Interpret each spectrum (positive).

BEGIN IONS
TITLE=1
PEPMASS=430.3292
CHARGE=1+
103.0538 4
120.0804 100 C8H10N+
121.0851 15
131.0514 3
149.0581 3
166.0866 42 C9H12NO2+
167.0888 6
END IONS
C27H44NO3+; most likely C27H43NO3 as [M+H]+. No structure assigned. Retention time: 452 s.

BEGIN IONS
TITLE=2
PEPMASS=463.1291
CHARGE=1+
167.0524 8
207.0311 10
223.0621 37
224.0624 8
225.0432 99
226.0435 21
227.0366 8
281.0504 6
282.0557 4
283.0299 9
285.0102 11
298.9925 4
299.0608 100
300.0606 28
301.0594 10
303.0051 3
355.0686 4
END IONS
Composition C23H22F3N2O3S+; not identified further. Retention time: 424 s.

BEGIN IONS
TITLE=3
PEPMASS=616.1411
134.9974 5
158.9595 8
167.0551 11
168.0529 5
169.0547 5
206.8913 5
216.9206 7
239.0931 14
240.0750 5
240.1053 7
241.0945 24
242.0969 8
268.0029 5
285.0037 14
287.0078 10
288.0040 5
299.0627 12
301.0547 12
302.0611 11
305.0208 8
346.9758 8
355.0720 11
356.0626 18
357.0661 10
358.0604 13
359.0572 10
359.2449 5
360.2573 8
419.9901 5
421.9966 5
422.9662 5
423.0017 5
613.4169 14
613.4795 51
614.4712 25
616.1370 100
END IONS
Unassigned. Retention time: 584 s.

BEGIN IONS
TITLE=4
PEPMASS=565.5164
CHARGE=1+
95.0849 15 C7H11+
97.0664 5
97.1009 12 C7H13+
107.0848 14 C8H11+
109.1008 24 C8H13+
111.0788 7 C7H11O+
111.1148 11 C8H15+
121.1006 28 C9H13+
123.1151 7 C9H15+
125.0963 11 C8H13O+
135.1160 40 C10H15+
136.1210 6
137.1301 5
139.1104 18 C9H15O+
149.1316 34 C11H17+
151.1492 7 C11H19+
153.1263 15 C10H17O+
163.1481 22 C12H19+
165.1632 7 C12H21+
167.0533 5
167.1428 12 C11H19O+
177.1631 16 C13H21+
181.1585 10 C12H21O+
191.1797 16 C14H23+
195.1718 7 C13H23O+
205.1951 6 C15H25+
209.1883 8 C14H25O+
223.2036 6 C15H27O+
247.2406 64 C18H31+
248.2452 12
265.2505 100 C18H33O+
266.2527 17
283.2619 6 C18H35O2+
460.9439 5
529.4971 10 C36H65O2+ (loss of 2 H2O)
530.4988 6
END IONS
Composition C36H69O4+; not identified further. Class: Fatty Acyls. Retention time: 455 s.

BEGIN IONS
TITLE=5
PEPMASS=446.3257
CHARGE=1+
107.0874 10
119.0459 18
121.0963 11
136.0735 100 C8H10NO+
137.0787 10
145.0943 7
147.0414 16
165.0534 68 C9H9O3+
166.0672 7
182.0804 50 C9H12NO3+
184.1149 5
185.1322 5 C14H17+
189.1272 8 C13H17O+
203.0652 5
248.0997 5
273.0128 5
309.1346 5
326.9597 5
344.9616 5
351.2916 5
365.2480 27 C25H33O2+ (loss of C2H11NO2)
366.2504 9
406.2259 5
443.2340 5
443.3348 10
444.3395 11
END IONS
Composition C27H44NO4+; not identified further. Class: Carboxylic acids and derivatives. Retention time: 417 s.

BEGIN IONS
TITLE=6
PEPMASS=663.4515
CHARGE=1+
383.1363 10 C22H24O4P+
384.1377 4
439.2023 34 C26H32O4P+
440.2059 11
495.2628 100 C30H40O4P+
496.2620 38
497.2680 7
551.3238 55
552.3267 19
607.3881 18 C38H56O4P+ (loss of C4H8)
608.3901 6
663.4496 9 precursor
END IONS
Putatively Tris(2,4-di-tert-butylphenyl)phosphate (C42H63O4P, [M+H]+): CC(C)(C)c1ccc(OP(=O)(Oc2ccc(C(C)(C)C)cc2C(C)(C)C)Oc2ccc(C(C)(C)C)cc2C(C)(C)C)c(C(C)(C)C)c1. Retention time: 586 s.

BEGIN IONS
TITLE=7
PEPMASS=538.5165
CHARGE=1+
200.9516 4
252.2687 16 C17H34N+
253.2702 4
264.2659 100 C18H34N+
265.2690 25
282.2781 17 C18H36NO+
END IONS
[M+H]+ of Cer 18:1;O2/16:0, C34H67NO3 (rule-based lipid annotation). Retention time: 561 s.

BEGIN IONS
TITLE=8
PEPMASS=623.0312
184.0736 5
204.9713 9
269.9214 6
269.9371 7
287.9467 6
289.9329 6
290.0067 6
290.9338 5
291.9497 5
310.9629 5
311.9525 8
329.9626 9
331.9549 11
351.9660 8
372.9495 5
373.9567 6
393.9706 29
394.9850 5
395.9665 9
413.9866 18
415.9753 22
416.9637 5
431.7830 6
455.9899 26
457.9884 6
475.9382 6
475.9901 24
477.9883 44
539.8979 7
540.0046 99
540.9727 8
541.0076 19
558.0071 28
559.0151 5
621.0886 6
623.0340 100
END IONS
No confident match or formula. Retention time: 475 s.

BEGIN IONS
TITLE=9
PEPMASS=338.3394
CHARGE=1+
95.0834 58
97.0636 26
97.1004 62 C7H13+
100.0754 39 C5H10NO+
107.0852 64 C8H11+
109.0996 35 C8H13+
111.0783 41
111.1165 45 C8H15+
114.0898 82 C6H12NO+
121.1004 71 C9H13+
123.1143 21
125.0958 67 C8H13O+
128.1048 23 C7H14NO+
135.1163 100 C10H15+
139.1108 21 C9H15O+
142.1219 31 C8H16NO+
149.1295 48
150.1355 14
153.1288 21
156.1381 16 C9H18NO+
163.1505 34
167.1403 16
170.1533 16 C10H20NO+
177.1606 30
184.1659 19
191.1801 19
198.1859 25 C12H24NO+
205.1926 22
212.2021 16 C13H26NO+
219.2110 15
240.2335 15
296.3292 27 C20H42N+ (loss of C2H2O)
303.3063 50 C22H39+ (loss of H2O + NH3)
304.3094 16
321.3132 26 C22H41O+ (loss of NH3)
338.3365 69
END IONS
[M+H]+ of FA 22:1 amide, C22H43NO; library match, given at the level the spectrum supports. Retention time: 493 s.

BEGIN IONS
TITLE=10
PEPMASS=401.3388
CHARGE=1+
95.0854 22 C7H11+
107.0832 15
109.1009 14 C8H13+
119.0817 6
121.1014 13 C9H13+
123.1162 7 C9H15+
133.1002 7 C10H13+
135.1153 16 C10H15+
145.0995 8 C11H13+
147.1154 12 C11H15+
149.1310 7 C11H17+
157.0982 12
159.1147 17 C12H15+
161.0983 7
163.1116 10 C11H15O+
163.1501 6
173.1288 10
175.1123 38 C12H15O+
177.1281 10 C12H17O+
187.1490 7 C14H19+
189.1256 9 C13H17O+
201.1219 7
201.1656 8
207.2128 7
211.1474 8 C16H19+
213.1641 10 C16H21+
215.1439 7 C15H19O+
229.1617 10
247.2373 9
253.1923 9
271.2086 6
285.2569 6 C21H33+
365.3197 16 C27H41+ (loss of 2 H2O)
383.3293 33 C27H43O+ (loss of H2O)
384.3343 10
401.3383 100 precursor
END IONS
C27H45O2+; most likely C27H44O2 as [M+H]+. No structure assigned. Class: Steroids and steroid derivatives. Retention time: 479 s.
Possible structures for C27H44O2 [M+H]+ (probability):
0.30 7-Oxocholesterol, CC(C)CCCC(C)C1CCC2C3C(=O)C=C4CC(O)CCC4(C)C3CCC12C
0.05 CC(C)CCCC(C)C1CCC2C3C(C=O)=C4CC(O)CCC4(C)C3CCC12C
0.05 alfacalcidol, C=C1C(=CC=C2CCCC3(C)C2CCC3C(C)CCCC(C)C)CC(O)CC1O
0.60 none of these

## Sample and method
Source given for the study: animalia
MS platform: maXis
Preparation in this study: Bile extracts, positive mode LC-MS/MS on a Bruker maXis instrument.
Method: positive mode LC-MS/MS, maXis
Material: bile
Study: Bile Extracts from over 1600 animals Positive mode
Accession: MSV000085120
